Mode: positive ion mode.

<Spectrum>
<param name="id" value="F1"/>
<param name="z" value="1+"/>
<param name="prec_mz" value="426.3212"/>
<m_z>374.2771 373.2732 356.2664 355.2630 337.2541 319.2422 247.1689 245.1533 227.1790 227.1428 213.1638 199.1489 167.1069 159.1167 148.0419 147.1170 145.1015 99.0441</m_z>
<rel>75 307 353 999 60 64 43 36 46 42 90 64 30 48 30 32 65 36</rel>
<annotation>"" "C24H37O3+" "" "C24H35O2+" "C24H33O+" "" "" "" "C17H23+" "C16H19O+" "C16H21+" "C15H19+" "" "C12H15+" "" "" "C11H13+" ""</annotation>
</Spectrum>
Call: cholic acid, CC(CCC(=O)O)C1CCC2C3C(O)CC4CC(O)CCC4(C)C3CC(O)C12C or a close isomer (C24H40O5, [M+NH4]+). Class: Steroids and steroid derivatives. Elutes at 4.6 min.
Chance of each structure for C24H40O5 [M+NH4]+: cholic acid, CC(CCC(=O)O)C1CCC2C3C(O)CC4CC(O)CCC4(C)C3CC(O)C12C: 0.44; Muricholic acid, CC(CCC(=O)O)C1CCC2C3C(O)C(O)C4CC(O)CCC4(C)C3CCC12C: 0.10; CC(CCC(=O)O)C1C(O)CC2C3C(O)CC4CCCCC4(C)C3CC(O)C21C: 0.07; CC(CCC(=O)O)C1CC(O)C2C3CCC4CC(O)CCC4(C)C3C(O)CC12C: 0.05; 1,3,12-Trihydroxycholan-24-oic acid, CC(CCC(=O)O)C1CCC2C3CCC4CC(O)CC(O)C4(C)C3CC(O)C12C: 0.04; none of these: 0.30

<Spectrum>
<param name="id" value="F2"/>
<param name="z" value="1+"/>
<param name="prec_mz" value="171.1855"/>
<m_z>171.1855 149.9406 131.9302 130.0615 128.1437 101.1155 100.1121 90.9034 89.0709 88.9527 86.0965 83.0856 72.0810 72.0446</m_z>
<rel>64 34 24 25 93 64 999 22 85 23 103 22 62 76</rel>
<annotation>"C10H23N2+ precursor" "" "" "" "C8H18N+" "" "C6H14N+" "" "" "" "C5H12N+" "" "C4H10N+" ""</annotation>
</Spectrum>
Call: Ion C10H23N2+, likely [M+H]+ of C10H22N2; structure open. Elutes at 6.1 min.

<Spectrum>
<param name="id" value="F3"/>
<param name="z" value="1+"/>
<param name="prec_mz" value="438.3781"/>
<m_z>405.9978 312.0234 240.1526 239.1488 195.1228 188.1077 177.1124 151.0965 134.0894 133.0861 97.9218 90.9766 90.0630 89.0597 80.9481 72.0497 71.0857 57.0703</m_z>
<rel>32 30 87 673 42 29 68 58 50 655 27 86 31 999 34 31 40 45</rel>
<annotation>"" "" "" "C10H23O6+" "C8H19O5+" "" "" "C6H15O4+" "" "" "" "" "" "" "" "" "C5H11+" "C4H9+"</annotation>
</Spectrum>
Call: Ion C23H52NO6+, likely [M+NH4]+ of C23H48O6; structure open. Class: Organooxygen compounds. Elutes at 6.2 min.
Chance of each structure for C23H48O6 [M+NH4]+: 2-[2-[2-[2-(2-tridecoxyethoxy)ethoxy]ethoxy]ethoxy]ethanol, CCCCCCCCCCCCCOCCOCCOCCOCCOCCO: 0.13; CCCCCCCCCCCC(C)OCCOCCOCCOCCOCCO (in silico): 0.08; CCCCCCCC(CCCCC)OCCOCCOCCOCCOCCO: 0.03; none of these: 0.76

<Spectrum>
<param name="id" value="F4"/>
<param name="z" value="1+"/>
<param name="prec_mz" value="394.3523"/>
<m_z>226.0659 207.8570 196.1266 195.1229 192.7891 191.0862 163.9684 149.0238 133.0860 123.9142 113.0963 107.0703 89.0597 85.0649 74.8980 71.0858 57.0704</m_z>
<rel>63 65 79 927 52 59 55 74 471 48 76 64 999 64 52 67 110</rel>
<annotation>"" "" "" "C8H19O5+" "" "" "" "" "" "" "C7H13O+" "C4H11O3+" "" "C5H9O+" "" "C5H11+" "C4H9+"</annotation>
</Spectrum>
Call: Ion C21H48NO5+, likely [M+NH4]+ of C21H44O5; structure open. Class: Organooxygen compounds. Elutes at 6.3 min.
Chance of each structure for C21H44O5 [M+NH4]+: 2-[2-[2-(2-tridecoxyethoxy)ethoxy]ethoxy]ethanol, CCCCCCCCCCCCCOCCOCCOCCOCCO: 0.13; 2-[2-[2-(2-tridecan-7-yloxyethoxy)ethoxy]ethoxy]ethanol, CCCCCCC(CCCCCC)OCCOCCOCCOCCO: 0.06; CCCCCCCCCCCC(C)OCCOCCOCCOCCO (in silico): 0.04; none of these: 0.77

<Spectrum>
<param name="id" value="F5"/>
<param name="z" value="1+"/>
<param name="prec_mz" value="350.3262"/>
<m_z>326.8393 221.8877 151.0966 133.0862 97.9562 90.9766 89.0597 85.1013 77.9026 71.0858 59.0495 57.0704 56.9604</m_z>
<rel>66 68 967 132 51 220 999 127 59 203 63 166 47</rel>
<annotation>"" "" "C6H15O4+" "" "" "" "" "C6H13+" "" "C5H11+" "C3H7O+" "C4H9+" ""</annotation>
</Spectrum>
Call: Ion C19H44NO4+, likely [M+NH4]+ of C19H40O4; structure open. Class: Organooxygen compounds. Elutes at 6.4 min.
Chance of each structure for C19H40O4 [M+NH4]+: 2-[2-(2-tridecoxyethoxy)ethoxy]ethanol, CCCCCCCCCCCCCOCCOCCOCCO: 0.50; 2-[2-(2-tridecan-2-yloxyethoxy)ethoxy]ethanol, CCCCCCCCCCCC(C)OCCOCCOCCO: 0.09; none of these: 0.41

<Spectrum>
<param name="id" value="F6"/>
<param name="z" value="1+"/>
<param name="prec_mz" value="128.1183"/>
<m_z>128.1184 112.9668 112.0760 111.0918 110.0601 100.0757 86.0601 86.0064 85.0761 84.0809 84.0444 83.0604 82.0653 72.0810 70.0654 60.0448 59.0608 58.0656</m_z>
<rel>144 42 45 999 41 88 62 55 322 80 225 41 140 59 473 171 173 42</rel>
<annotation>"C6H14N3+ precursor" "" "" "C6H11N2+" "" "" "" "" "C4H9N2+" "C5H10N+" "" "C4H7N2+" "C5H8N+" "C4H10N+" "C4H8N+" "" "C2H7N2+" "C3H8N+"</annotation>
</Spectrum>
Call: Ion C6H14N3+, likely [M+H]+ of C6H13N3; structure open. Elutes at 6.8 min.

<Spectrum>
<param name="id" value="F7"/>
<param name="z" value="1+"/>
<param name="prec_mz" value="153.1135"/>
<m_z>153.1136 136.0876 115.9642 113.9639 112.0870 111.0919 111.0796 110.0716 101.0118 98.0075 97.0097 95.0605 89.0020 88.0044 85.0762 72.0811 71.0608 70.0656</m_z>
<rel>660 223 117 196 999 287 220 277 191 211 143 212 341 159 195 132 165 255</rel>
<annotation>"C7H13N4+ precursor" "C7H10N3+" "" "" "C5H10N3+" "C6H11N2+" "" "C5H8N3+" "" "" "" "C5H7N2+" "" "" "C4H9N2+" "C4H10N+" "C3H7N2+" "C4H8N+"</annotation>
</Spectrum>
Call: Ion formula C7H13N4+; adduct and structure open. Elutes at 6.9 min.

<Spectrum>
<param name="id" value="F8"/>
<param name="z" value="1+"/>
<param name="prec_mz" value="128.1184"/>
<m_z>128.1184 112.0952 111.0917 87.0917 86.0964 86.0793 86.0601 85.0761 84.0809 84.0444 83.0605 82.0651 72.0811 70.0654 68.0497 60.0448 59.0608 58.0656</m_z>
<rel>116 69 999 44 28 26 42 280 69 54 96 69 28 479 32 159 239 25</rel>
<annotation>"C6H14N3+ precursor" "" "C6H11N2+" "C4H11N2+" "" "" "" "C4H9N2+" "C5H10N+" "" "C4H7N2+" "C5H8N+" "" "C4H8N+" "" "" "C2H7N2+" ""</annotation>
</Spectrum>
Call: Ion formula C6H14N3+; adduct and structure open. Elutes at 7.0 min.
Chance of each structure for C6H13N3 [M+H]+: 2-(2-methyl-4,5-dihydroimidazol-1-yl)ethanamine, CC1=NCCN1CCN: 0.10; none of these: 0.90

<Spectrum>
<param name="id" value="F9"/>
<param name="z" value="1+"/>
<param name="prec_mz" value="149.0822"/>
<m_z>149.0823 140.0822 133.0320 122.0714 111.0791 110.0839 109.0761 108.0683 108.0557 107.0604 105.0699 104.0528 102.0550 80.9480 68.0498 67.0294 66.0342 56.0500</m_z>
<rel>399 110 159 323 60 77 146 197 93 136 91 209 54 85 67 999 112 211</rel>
<annotation>"C7H9N4+ precursor" "" "" "C6H8N3+" "" "" "C6H9N2+" "C6H8N2+•" "C5H6N3+" "C6H7N2+" "" "" "" "" "C4H6N+" "C3H3N2+" "C4H4N+" "C3H6N+"</annotation>
</Spectrum>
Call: Ion formula C7H9N4+; adduct and structure open. Elutes at 7.0 min.
Chance of each structure for C7H8N4 [M+H]+: (2,6-dimethylpyrimidin-4-yl)cyanamide, Cc1cc(NC#N)nc(C)n1: 0.24; (4,6-Dimethylpyrimidin-2-yl)cyanamide, Cc1cc(C)nc(NC#N)n1: 0.12; 5,7-dimethyl-[1,2,4]triazolo[1,5-a]pyrimidine, Cc1cc(C)n2ncnc2n1: 0.05; none of these: 0.59

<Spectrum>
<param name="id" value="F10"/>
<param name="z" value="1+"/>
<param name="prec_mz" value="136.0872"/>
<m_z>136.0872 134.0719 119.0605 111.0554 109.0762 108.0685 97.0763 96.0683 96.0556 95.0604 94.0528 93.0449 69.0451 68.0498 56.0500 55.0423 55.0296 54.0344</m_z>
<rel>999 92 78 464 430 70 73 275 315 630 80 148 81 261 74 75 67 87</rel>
<annotation>"C7H10N3+ precursor" "" "C7H7N2+" "" "C6H9N2+" "C6H8N2+•" "C5H9N2+" "" "C4H6N3+" "C5H7N2+" "C5H6N2+•" "C5H5N2+" "C3H5N2+" "C4H6N+" "C3H6N+" "" "C2H3N2+" "C3H4N+"</annotation>
</Spectrum>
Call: Ion formula C7H10N3+; adduct and structure open. Elutes at 7.0 min.

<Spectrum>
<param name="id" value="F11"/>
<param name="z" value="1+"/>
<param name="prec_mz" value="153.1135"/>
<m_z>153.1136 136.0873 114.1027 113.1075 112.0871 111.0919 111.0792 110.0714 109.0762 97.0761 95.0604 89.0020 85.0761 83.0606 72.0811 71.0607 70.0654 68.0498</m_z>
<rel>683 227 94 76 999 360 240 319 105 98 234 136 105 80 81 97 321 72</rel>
<annotation>"C7H13N4+ precursor" "C7H10N3+" "C5H12N3+" "C6H13N2+" "C5H10N3+" "C6H11N2+" "" "C5H8N3+" "C6H9N2+" "C5H9N2+" "C5H7N2+" "" "C4H9N2+" "C4H7N2+" "C4H10N+" "C3H7N2+" "C4H8N+" "C4H6N+"</annotation>
</Spectrum>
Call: Ion formula C7H13N4+; adduct and structure open. Elutes at 7.1 min.

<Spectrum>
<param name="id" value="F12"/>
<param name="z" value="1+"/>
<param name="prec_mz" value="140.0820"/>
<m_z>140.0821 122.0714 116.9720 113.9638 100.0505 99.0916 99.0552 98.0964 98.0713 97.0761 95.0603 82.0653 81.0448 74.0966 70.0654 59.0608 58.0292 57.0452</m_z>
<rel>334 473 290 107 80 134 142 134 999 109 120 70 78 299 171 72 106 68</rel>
<annotation>"C6H10N3O+ precursor" "C6H8N3+" "" "" "C3H6N3O+" "" "C4H7N2O+" "" "C4H8N3+" "C5H9N2+" "C5H7N2+" "C5H8N+" "C4H5N2+" "" "C4H8N+" "C2H7N2+" "C2H4NO+" "C2H5N2+"</annotation>
</Spectrum>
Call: Ion C6H10N3O+, likely [M+H]+ of C6H9N3O; structure open. Elutes at 7.1 min.

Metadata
Species: Bacteroides ovatus
Instrument: Q Exactive
Preparation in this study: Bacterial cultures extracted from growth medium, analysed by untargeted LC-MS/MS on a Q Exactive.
Treatment: bile acids added
Strain: G000154125 | Bacteroides ovatus ATCC 8483
Material: bacterial culture
Time: 72 h
Study: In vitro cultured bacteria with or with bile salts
